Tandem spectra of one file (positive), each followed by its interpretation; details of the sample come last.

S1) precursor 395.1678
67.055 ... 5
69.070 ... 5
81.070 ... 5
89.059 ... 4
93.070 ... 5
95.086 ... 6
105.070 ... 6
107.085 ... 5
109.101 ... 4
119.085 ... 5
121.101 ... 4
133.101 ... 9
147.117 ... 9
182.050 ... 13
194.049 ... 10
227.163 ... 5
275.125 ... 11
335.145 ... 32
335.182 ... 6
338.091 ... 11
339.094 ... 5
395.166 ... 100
Likely formula C18H28O8 ([M+Na]+, ion C18H28NaO8+). RT = 4.8 min.
Peaks:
  395.166 C18H28NaO8+ precursor
  335.145 C16H24NaO6+ (loss of C2H4O2)
  275.125 C14H20NaO4+
  227.163 C13H23O3+
  147.117 C11H15+
  121.101 C9H13+
  119.085 C9H11+
  109.101 C8H13+
  107.085 C8H11+
  105.070 C8H9+
  95.086 C7H11+
  93.070 C7H9+
  89.059 C4H9O2+
  81.070 C6H9+
  69.070 C5H9+
  67.055 C5H7+

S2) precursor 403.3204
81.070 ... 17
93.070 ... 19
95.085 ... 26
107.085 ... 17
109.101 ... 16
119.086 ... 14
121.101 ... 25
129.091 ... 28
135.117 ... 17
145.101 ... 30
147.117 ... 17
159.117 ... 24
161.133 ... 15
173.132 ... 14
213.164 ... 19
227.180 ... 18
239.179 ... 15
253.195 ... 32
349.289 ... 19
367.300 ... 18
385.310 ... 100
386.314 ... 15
Composition C26H43O3+; not identified further. RT = 4.8 min.
Peaks:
  385.310 C26H41O2+ (loss of H2O)
  367.300 C26H39O+ (loss of 2 H2O)
  349.289 C26H37+ (loss of 3 H2O)
  227.180 C17H23+
  213.164 C16H21+
  173.132 C13H17+
  161.133 C12H17+
  159.117 C12H15+
  147.117 C11H15+
  145.101 C11H13+
  135.117 C10H15+
  129.091 C7H13O2+
  121.101 C9H13+
  119.086 C9H11+
  109.101 C8H13+
  107.085 C8H11+
  95.085 C7H11+
  93.070 C7H9+
  81.070 C6H9+

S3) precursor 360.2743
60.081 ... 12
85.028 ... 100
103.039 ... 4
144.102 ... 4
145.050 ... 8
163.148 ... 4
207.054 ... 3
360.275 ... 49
[M+H]+ of CAR 12:0;O, C19H37NO5 (rule-based lipid annotation). RT = 5.0 min.
Peaks:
  360.275 C19H38NO5+ precursor
  145.050 C6H9O4+
  85.028 C4H5O2+
  60.081 C3H10N+

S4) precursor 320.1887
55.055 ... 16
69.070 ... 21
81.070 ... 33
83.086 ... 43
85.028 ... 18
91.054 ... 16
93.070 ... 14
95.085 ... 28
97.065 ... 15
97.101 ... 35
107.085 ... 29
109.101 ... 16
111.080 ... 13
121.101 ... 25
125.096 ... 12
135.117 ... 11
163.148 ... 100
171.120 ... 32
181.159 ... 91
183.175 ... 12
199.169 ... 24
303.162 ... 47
Composition C15H30NO4S+; not identified further. Likely class: Carboxylic acids and derivatives. RT = 4.8 min.
Peaks:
  303.162 C15H27O4S+ (loss of NH3)
  199.169 C12H23O2+
  183.175 C12H23O+
  181.159 C12H21O+
  171.120 C10H19S+
  163.148 C12H19+
  135.117 C10H15+
  125.096 C8H13O+
  121.101 C9H13+
  111.080 C7H11O+
  109.101 C8H13+
  107.085 C8H11+
  97.101 C7H13+
  97.065 C6H9O+
  95.085 C7H11+
  93.070 C7H9+
  91.054 C7H7+
  85.028 C4H5O2+
  83.086 C6H11+
  81.070 C6H9+
  69.070 C5H9+
  55.055 C4H7+

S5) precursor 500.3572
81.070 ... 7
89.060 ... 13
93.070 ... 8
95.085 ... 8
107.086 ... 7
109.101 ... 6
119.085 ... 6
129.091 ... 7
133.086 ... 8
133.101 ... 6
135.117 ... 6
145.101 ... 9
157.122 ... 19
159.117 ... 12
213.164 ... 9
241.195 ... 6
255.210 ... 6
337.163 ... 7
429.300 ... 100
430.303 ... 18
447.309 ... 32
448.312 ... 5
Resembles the [M+NH4]+ spectrum of trihydroxycholestanoic acid (CC(CCCC(C)C1CCC2C3C(O)CC4CC(O)CCC4(C)C3CC(O)C12C)C(=O)O, m/z 468.3684); the precursor differs by +O2. Likely C27H46O7, observed as [M+NH4]+. Likely change: two more oxygens. The formula is firmer than the structure. RT = 4.8 min.
Peaks:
  447.309 C27H43O5+ (loss of 2 H2O + NH3)
  429.300 C27H41O4+ (loss of H9NO3)
  255.210 C19H27+
  241.195 C18H25+
  213.164 C16H21+
  159.117 C12H15+
  145.101 C11H13+
  135.117 C10H15+
  129.091 C7H13O2+
  119.085 C9H11+
  109.101 C8H13+
  107.086 C8H11+
  95.085 C7H11+
  93.070 C7H9+
  81.070 C6H9+

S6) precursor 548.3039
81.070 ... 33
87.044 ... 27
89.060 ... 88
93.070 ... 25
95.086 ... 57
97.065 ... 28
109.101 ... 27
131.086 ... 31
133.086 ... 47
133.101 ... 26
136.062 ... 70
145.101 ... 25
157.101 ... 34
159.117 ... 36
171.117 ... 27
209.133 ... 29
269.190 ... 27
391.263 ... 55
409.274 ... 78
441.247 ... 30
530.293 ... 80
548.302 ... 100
Composition C30H46NO6S+; not identified further. RT = 4.7 min.
Peaks:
  548.302 C30H46NO6S+ precursor
  530.293 C30H44NO5S+ (loss of H2O)
  441.247 C27H37O3S+
  409.274 C27H37O3+
  391.263 C27H35O2+
  269.190 C19H25O+
  209.133 C16H17+
  171.117 C13H15+
  159.117 C12H15+
  157.101 C12H13+
  145.101 C11H13+
  131.086 C10H11+
  109.101 C8H13+
  97.065 C6H9O+
  95.086 C7H11+
  93.070 C7H9+
  87.044 C4H7O2+
  81.070 C6H9+

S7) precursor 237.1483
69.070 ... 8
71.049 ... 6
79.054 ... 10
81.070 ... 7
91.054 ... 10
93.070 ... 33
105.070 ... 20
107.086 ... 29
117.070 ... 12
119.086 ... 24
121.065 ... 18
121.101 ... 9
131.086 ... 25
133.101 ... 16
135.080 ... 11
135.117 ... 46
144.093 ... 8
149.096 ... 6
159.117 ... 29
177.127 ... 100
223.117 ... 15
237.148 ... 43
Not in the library, but it fragments like Jasmonic acid (CCC=CCC1C(=O)CCC1CC(=O)O) offset by +26.0157 = +C2H2. That gives C14H20O3 ([M+H]+). The scaffold is a hypothesis. RT = 4.8 min.
Peaks:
  237.148 C14H21O3+ precursor
  177.127 C12H17O+ (loss of C2H4O2)
  159.117 C12H15+ (loss of C2H6O3)
  149.096 C10H13O+ (loss of C4H8O2)
  135.117 C10H15+
  135.080 C9H11O+
  131.086 C10H11+
  121.101 C9H13+
  121.065 C8H9O+
  119.086 C9H11+
  117.070 C9H9+
  107.086 C8H11+
  105.070 C8H9+
  93.070 C7H9+
  91.054 C7H7+
  81.070 C6H9+
  79.054 C6H7+
  71.049 C4H7O+
  69.070 C5H9+

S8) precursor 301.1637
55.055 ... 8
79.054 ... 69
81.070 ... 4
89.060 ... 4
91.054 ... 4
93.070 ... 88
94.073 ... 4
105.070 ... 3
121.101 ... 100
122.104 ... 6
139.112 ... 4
Likely formula C15H24O6 ([M+H]+, ion C15H25O6+). RT = 4.9 min.
Peaks:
  139.112 C9H15O+
  121.101 C9H13+
  93.070 C7H9+
  79.054 C6H7+
  55.055 C4H7+

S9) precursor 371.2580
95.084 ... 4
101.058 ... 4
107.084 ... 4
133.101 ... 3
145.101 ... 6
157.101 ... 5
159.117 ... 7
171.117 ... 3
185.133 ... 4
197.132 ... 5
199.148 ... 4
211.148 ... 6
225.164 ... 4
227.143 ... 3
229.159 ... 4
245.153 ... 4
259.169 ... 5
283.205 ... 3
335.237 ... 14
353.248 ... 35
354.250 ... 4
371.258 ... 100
Composition C24H35O3+; not identified further. Likely class: Steroids and steroid derivatives. RT = 4.9 min.
Peaks:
  371.258 C24H35O3+ precursor
  353.248 C24H33O2+ (loss of H2O)
  335.237 C24H31O+ (loss of 2 H2O)
  283.205 C20H27O+ (loss of C4H8O2)
  259.169 C17H23O2+
  245.153 C16H21O2+
  229.159 C16H21O+
  227.143 C16H19O+
  225.164 C17H21+
  211.148 C16H19+
  199.148 C15H19+
  197.132 C15H17+
  185.133 C14H17+
  171.117 C13H15+
  159.117 C12H15+
  157.101 C12H13+
  145.101 C11H13+

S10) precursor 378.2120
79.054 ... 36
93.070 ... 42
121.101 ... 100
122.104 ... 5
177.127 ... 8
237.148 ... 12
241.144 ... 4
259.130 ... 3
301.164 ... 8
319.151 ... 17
Likely formula C17H28O8 ([M+NH4]+, ion C17H32NO8+). Likely class: Carboxylic acids and derivatives. RT = 4.8 min.
Peaks:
  301.164 C15H25O6+ (loss of C2H7NO2)
  241.144 C13H21O4+
  237.148 C14H21O3+
  177.127 C12H17O+
  121.101 C9H13+
  93.070 C7H9+
  79.054 C6H7+
Possible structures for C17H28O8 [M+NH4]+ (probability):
  4,6,8-triacetyloxynonan-2-yl acetate, CC(=O)OC(C)CC(CC(CC(C)OC(C)=O)OC(C)=O)OC(C)=O, p=21%
  [5-acetyloxy-3,3-bis(2-acetyloxyethyl)pentyl] acetate, CC(=O)OCCC(CCOC(C)=O)(CCOC(C)=O)CCOC(C)=O, p=14%
  [(2R,3R,4R,5S)-3,4,5-triacetyloxynonan-2-yl] acetate, CCCCC(OC(C)=O)C(OC(C)=O)C(OC(C)=O)C(C)OC(C)=O, p=6%
  other, p=59%

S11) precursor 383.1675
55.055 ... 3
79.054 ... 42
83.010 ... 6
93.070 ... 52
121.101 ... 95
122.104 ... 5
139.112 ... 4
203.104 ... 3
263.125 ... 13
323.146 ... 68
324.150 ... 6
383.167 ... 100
Likely formula C17H28O8 ([M+Na]+, ion C17H28NaO8+). Likely class: Carboxylic acids and derivatives. RT = 4.8 min.
Peaks:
  383.167 C17H28NaO8+ precursor
  323.146 C15H24NaO6+ (loss of C2H4O2)
  263.125 C13H20NaO4+
  121.101 C9H13+
  93.070 C7H9+
  83.010 C2H4NaO2+
  79.054 C6H7+
Possible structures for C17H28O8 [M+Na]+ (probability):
  4,6,8-triacetyloxynonan-2-yl acetate, CC(=O)OC(C)CC(CC(CC(C)OC(C)=O)OC(C)=O)OC(C)=O, p=6%
  [(2R,3R,4R,5S)-3,4,5-triacetyloxynonan-2-yl] acetate, CCCCC(OC(C)=O)C(OC(C)=O)C(OC(C)=O)C(C)OC(C)=O, p=4%
  other, p=90%

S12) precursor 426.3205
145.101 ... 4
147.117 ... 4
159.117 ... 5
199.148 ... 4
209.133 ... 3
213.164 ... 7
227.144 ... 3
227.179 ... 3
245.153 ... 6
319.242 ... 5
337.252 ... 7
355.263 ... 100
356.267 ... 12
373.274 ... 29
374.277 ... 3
C24H40O5, seen as [M+NH4]+. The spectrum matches cholic acid, CC(CCC(=O)O)C1CCC2C3C(O)CC4CC(O)CCC4(C)C3CC(O)C12C (MSI level 2). Belongs to Steroids and steroid derivatives. RT = 4.9 min.
Peaks:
  373.274 C24H37O3+ (loss of 2 H2O + NH3)
  355.263 C24H35O2+ (loss of H9NO3)
  337.252 C24H33O+ (loss of H11NO4)
  227.179 C17H23+
  227.144 C16H19O+
  213.164 C16H21+
  209.133 C16H17+
  199.148 C15H19+
  159.117 C12H15+
  147.117 C11H15+
  145.101 C11H13+

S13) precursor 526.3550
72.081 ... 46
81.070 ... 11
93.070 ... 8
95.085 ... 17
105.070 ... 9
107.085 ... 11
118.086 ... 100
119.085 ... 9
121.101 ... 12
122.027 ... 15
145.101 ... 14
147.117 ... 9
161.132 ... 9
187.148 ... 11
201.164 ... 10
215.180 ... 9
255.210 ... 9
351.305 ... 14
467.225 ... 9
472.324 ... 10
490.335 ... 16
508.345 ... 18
Likely formula C29H51NO5S ([M+H]+, ion C29H52NO5S+). Likely class: Steroids and steroid derivatives. RT = 4.9 min.
Peaks:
  508.345 C29H50NO4S+ (loss of H2O)
  490.335 C29H48NO3S+ (loss of 2 H2O)
  472.324 C29H46NO2S+ (loss of 3 H2O)
  351.305 C26H39+
  255.210 C19H27+
  215.180 C16H23+
  201.164 C15H21+
  187.148 C14H19+
  161.132 C12H17+
  147.117 C11H15+
  145.101 C11H13+
  122.027 C3H8NO2S+
  121.101 C9H13+
  119.085 C9H11+
  118.086 C5H12NO2+
  107.085 C8H11+
  105.070 C8H9+
  95.085 C7H11+
  93.070 C7H9+
  81.070 C6H9+
  72.081 C4H10N+

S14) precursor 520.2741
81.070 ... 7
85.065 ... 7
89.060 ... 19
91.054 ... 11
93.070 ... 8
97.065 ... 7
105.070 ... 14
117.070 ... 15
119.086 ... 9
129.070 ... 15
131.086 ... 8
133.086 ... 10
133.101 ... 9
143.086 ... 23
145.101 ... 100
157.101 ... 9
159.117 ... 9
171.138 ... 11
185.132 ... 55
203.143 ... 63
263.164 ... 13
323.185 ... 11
Likely formula C24H38O11 ([M+NH4]+, ion C24H42NO11+). RT = 4.8 min.
Peaks:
  323.185 C18H27O5+
  263.164 C16H23O3+
  203.143 C14H19O+
  185.132 C14H17+
  171.138 C10H19O2+
  159.117 C12H15+
  157.101 C12H13+
  145.101 C11H13+
  143.086 C11H11+
  131.086 C10H11+
  129.070 C10H9+
  119.086 C9H11+
  117.070 C9H9+
  105.070 C8H9+
  97.065 C6H9O+
  93.070 C7H9+
  91.054 C7H7+
  89.060 C4H9O2+
  85.065 C5H9O+
  81.070 C6H9+

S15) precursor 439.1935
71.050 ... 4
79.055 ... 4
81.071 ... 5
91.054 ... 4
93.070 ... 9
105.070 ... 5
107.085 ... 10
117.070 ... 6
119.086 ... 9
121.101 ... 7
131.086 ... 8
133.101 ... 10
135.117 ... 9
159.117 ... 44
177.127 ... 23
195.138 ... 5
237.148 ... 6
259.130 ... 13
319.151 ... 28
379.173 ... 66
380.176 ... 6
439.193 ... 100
Likely formula C20H32O9 ([M+Na]+, ion C20H32NaO9+). Likely class: Carboxylic acids and derivatives. RT = 5.0 min.
Peaks:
  439.193 C20H32NaO9+ precursor
  379.173 C18H28NaO7+ (loss of C2H4O2)
  319.151 C16H24NaO5+
  259.130 C14H20NaO3+
  237.148 C14H21O3+
  195.138 C12H19O2+
  177.127 C12H17O+
  159.117 C12H15+
  135.117 C10H15+
  131.086 C10H11+
  121.101 C9H13+
  119.086 C9H11+
  117.070 C9H9+
  107.085 C8H11+
  105.070 C8H9+
  93.070 C7H9+
  91.054 C7H7+
  81.071 C6H9+

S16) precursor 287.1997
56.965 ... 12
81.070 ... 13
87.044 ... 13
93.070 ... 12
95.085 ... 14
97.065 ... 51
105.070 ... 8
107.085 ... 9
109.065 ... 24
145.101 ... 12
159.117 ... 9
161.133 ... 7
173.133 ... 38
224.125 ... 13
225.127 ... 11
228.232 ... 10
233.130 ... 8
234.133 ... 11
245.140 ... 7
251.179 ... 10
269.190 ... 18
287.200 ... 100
Composition C19H27O2+; not identified further. RT = 5.0 min.
Peaks:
  287.200 C19H27O2+ precursor
  269.190 C19H25O+ (loss of H2O)
  251.179 C19H23+ (loss of 2 H2O)
  225.127 C16H17O+ (loss of C3H10O)
  173.133 C13H17+
  161.133 C12H17+
  159.117 C12H15+
  145.101 C11H13+
  109.065 C7H9O+
  107.085 C8H11+
  105.070 C8H9+
  97.065 C6H9O+
  95.085 C7H11+
  93.070 C7H9+
  87.044 C4H7O2+
  81.070 C6H9+

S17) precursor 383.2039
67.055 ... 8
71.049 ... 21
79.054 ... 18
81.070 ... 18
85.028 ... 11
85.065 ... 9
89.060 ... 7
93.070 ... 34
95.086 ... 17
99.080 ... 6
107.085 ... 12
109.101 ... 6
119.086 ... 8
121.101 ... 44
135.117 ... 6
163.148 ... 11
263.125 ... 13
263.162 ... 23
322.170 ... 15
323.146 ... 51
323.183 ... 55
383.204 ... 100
Likely formula C18H32O7 ([M+Na]+, ion C18H32NaO7+). RT = 4.8 min.
Peaks:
  383.204 C18H32NaO7+ precursor
  323.183 C16H28NaO5+ (loss of C2H4O2)
  323.146 C15H24NaO6+ (loss of C3H8O)
  263.162 C14H24NaO3+
  263.125 C13H20NaO4+
  163.148 C12H19+
  135.117 C10H15+
  121.101 C9H13+
  119.086 C9H11+
  109.101 C8H13+
  107.085 C8H11+
  99.080 C6H11O+
  95.086 C7H11+
  93.070 C7H9+
  89.060 C4H9O2+
  85.065 C5H9O+
  85.028 C4H5O2+
  81.070 C6H9+
  79.054 C6H7+
  71.049 C4H7O+
  67.055 C5H7+

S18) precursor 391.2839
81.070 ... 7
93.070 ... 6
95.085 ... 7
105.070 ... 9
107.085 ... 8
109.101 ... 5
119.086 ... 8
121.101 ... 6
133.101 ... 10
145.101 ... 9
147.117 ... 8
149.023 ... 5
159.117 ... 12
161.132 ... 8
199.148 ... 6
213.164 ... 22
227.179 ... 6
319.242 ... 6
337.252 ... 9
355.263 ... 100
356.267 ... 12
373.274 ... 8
Putatively cholic acid (C24H40O5, [M+H-H2O]+): CC(CCC(=O)O)C1CCC2C3C(O)CC4CC(O)CCC4(C)C3CC(O)C12C Could also be 1,3,12-Trihydroxycholan-24-oic acid (CC(CCC(=O)O)C1CCC2C3CCC4CC(O)CC(O)C4(C)C3CC(O)C12C). Class: Steroids and steroid derivatives. RT = 4.9 min.
Peaks:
  355.263 C24H35O2+ (loss of 2 H2O)
  337.252 C24H33O+ (loss of 3 H2O)
  319.242 C24H31+ (loss of H8O4)
  227.179 C17H23+
  213.164 C16H21+
  199.148 C15H19+
  161.132 C12H17+
  159.117 C12H15+
  147.117 C11H15+
  145.101 C11H13+
  121.101 C9H13+
  119.086 C9H11+
  109.101 C8H13+
  107.085 C8H11+
  105.070 C8H9+
  95.085 C7H11+

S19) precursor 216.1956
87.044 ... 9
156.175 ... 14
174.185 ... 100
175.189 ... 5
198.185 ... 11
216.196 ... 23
Composition C12H26NO2+; not identified further. Likely class: Carboxylic acids and derivatives. RT = 4.7 min.
Peaks:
  216.196 C12H26NO2+ precursor
  198.185 C12H24NO+ (loss of H2O)
  174.185 C10H24NO+ (loss of C2H2O)
  156.175 C10H22N+ (loss of C2H4O2)
  87.044 C4H7O2+

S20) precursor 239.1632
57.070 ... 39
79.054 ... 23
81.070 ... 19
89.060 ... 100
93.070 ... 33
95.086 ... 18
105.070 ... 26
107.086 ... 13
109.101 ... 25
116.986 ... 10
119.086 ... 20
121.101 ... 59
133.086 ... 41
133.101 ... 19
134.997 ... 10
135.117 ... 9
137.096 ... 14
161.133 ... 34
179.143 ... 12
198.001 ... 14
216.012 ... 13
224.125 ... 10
Likely formula C14H22O3 ([M+H]+, ion C14H23O3+). RT = 4.9 min.
Peaks:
  179.143 C12H19O+ (loss of C2H4O2)
  161.133 C12H17+ (loss of C2H6O3)
  137.096 C9H13O+
  135.117 C10H15+
  121.101 C9H13+
  119.086 C9H11+
  109.101 C8H13+
  107.086 C8H11+
  105.070 C8H9+
  95.086 C7H11+
  93.070 C7H9+
  81.070 C6H9+
  79.054 C6H7+
  57.070 C4H9+

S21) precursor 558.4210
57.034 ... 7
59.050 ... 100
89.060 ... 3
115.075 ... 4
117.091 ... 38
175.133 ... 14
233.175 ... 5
C27H56O10, seen as [M+NH4]+; assigned to PPG (9), CC(O)COC(C)COC(C)COC(C)COC(C)COC(C)COC(C)COC(C)COC(C)CO. RT = 4.9 min.
Peaks:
  233.175 C12H25O4+
  175.133 C9H19O3+
  117.091 C6H13O2+
  59.050 C3H7O+
  57.034 C3H5O+
Possible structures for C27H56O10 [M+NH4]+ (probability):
  PPG (9), CC(O)COC(C)COC(C)COC(C)COC(C)COC(C)COC(C)COC(C)COC(C)CO, p=97%
  other, p=3%

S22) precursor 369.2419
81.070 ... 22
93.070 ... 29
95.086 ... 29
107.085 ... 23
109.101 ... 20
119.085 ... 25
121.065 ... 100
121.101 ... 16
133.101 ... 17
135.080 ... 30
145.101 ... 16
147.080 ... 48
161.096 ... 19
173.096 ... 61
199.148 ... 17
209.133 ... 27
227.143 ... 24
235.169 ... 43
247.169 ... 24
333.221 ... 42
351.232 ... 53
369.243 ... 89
Best ion formula, uncertain: C24H33O3+. Likely class: Steroids and steroid derivatives. RT = 4.7 min.
Peaks:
  369.243 C24H33O3+ precursor
  351.232 C24H31O2+ (loss of H2O)
  333.221 C24H29O+ (loss of 2 H2O)
  247.169 C16H23O2+
  235.169 C15H23O2+
  227.143 C16H19O+
  209.133 C16H17+
  199.148 C15H19+
  173.096 C12H13O+
  161.096 C11H13O+
  147.080 C10H11O+
  145.101 C11H13+
  135.080 C9H11O+
  121.101 C9H13+
  121.065 C8H9O+
  119.085 C9H11+
  109.101 C8H13+
  107.085 C8H11+
  95.086 C7H11+
  93.070 C7H9+
  81.070 C6H9+

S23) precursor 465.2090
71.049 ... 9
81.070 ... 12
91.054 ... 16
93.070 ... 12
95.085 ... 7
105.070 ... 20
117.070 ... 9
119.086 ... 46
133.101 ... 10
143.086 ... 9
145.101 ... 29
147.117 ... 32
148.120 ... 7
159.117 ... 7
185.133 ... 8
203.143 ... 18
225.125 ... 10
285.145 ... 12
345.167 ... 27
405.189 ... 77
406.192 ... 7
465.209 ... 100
Likely formula C22H34O9 ([M+Na]+, ion C22H34NaO9+). RT = 5.0 min.
Peaks:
  465.209 C22H34NaO9+ precursor
  405.189 C20H30NaO7+ (loss of C2H4O2)
  345.167 C18H26NaO5+
  285.145 C16H22NaO3+
  225.125 C14H18NaO+
  203.143 C14H19O+
  185.133 C14H17+
  159.117 C12H15+
  147.117 C11H15+
  145.101 C11H13+
  143.086 C11H11+
  119.086 C9H11+
  117.070 C9H9+
  105.070 C8H9+
  95.085 C7H11+
  93.070 C7H9+
  91.054 C7H7+
  81.070 C6H9+
  71.049 C4H7O+

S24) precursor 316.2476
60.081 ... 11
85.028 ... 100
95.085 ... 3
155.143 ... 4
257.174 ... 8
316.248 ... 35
CAR 10:0, C17H33NO4, [M+H]+ (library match). RT = 5.0 min.
Peaks:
  316.248 C17H34NO4+ precursor
  257.174 C14H25O4+ (loss of C3H9N)
  155.143 C10H19O+
  95.085 C7H11+
  85.028 C4H5O2+
  60.081 C3H10N+

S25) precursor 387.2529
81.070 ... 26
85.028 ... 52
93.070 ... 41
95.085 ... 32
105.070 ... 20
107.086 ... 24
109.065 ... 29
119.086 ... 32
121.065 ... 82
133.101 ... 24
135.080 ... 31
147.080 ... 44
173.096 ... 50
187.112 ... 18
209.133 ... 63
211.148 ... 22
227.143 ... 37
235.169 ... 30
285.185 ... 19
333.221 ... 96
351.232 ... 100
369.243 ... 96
Likely formula C24H34O4 ([M+H]+, ion C24H35O4+). Likely class: Steroids and steroid derivatives. RT = 4.7 min.
Peaks:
  369.243 C24H33O3+ (loss of H2O)
  351.232 C24H31O2+ (loss of 2 H2O)
  333.221 C24H29O+ (loss of 3 H2O)
  285.185 C19H25O2+
  235.169 C15H23O2+
  227.143 C16H19O+
  211.148 C16H19+
  209.133 C16H17+
  187.112 C13H15O+
  173.096 C12H13O+
  147.080 C10H11O+
  135.080 C9H11O+
  121.065 C8H9O+
  119.086 C9H11+
  109.065 C7H9O+
  107.086 C8H11+
  105.070 C8H9+
  95.085 C7H11+
  93.070 C7H9+
  85.028 C4H5O2+
  81.070 C6H9+
Possible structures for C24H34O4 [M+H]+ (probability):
  12alpha-hydroxy-3-oxochola-4,6-dien-24-oate, CC(CCC(=O)O)C1CCC2C3C=CC4=CC(=O)CCC4(C)C3CC(O)C12C, p=17%
  CC(CCC(=O)O)C1CCC2C3C(=O)C=C4C=C(O)CCC4(C)C3CCC12C, p=5%
  other, p=78%

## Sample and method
Organism: Homo sapiens
MS platform: Q Exactive
Study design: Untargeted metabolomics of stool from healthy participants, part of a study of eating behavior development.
Clinical group: healthy
Extract: ethanol-water (9:1)
Material: stool
Method: C18 RP-UHPLC, Q Exactive, positive mode
Dataset: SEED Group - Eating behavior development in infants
